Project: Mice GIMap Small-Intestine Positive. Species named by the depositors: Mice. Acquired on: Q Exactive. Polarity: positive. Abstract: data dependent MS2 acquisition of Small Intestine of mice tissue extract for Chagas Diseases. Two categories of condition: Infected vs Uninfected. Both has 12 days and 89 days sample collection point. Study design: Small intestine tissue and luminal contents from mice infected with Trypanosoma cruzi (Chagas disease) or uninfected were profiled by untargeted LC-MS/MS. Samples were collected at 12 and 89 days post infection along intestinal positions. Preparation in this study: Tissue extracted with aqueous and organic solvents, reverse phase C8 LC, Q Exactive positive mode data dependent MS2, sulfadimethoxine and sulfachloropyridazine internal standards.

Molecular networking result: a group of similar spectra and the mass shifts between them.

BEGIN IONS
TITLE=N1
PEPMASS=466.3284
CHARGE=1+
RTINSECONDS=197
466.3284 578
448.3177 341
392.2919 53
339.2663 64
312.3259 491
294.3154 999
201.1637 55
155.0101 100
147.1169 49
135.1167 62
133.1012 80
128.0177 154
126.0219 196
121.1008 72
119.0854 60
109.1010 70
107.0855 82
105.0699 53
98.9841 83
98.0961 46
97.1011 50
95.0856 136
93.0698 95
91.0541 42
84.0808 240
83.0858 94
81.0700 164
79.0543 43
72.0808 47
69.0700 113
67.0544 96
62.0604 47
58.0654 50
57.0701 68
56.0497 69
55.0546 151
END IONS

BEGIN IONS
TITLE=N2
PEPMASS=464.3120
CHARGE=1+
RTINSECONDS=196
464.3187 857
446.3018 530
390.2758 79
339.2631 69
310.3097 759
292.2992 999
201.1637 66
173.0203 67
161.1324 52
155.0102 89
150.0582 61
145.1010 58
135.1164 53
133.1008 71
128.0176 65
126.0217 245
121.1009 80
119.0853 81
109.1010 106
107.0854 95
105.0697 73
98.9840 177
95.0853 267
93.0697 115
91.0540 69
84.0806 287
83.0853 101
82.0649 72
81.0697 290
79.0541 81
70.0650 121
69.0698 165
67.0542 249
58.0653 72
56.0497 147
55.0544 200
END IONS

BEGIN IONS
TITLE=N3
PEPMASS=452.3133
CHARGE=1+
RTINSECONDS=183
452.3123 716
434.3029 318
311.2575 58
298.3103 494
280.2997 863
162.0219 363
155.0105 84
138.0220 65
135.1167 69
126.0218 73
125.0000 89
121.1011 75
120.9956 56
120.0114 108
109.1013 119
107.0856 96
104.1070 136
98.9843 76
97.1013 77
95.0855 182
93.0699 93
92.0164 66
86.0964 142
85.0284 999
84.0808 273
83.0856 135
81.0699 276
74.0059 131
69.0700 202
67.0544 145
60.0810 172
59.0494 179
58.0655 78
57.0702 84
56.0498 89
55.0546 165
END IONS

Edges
N1 vs N2: delta m/z 2.0164, +H2
N1 vs N3: delta m/z 14.0151, +CH2

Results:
N2: [M+H]+ of C23H46NO6P. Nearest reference: LPE O-18:2; the fit is partial. Compound class: ether lysophosphatidylethanolamine.
N1: C23H49NO6P+; most likely C23H48NO6P as [M+H]+. No structure assigned. Class: Glycerophospholipids.
N3: Tentative composition C22H47NO6P+.
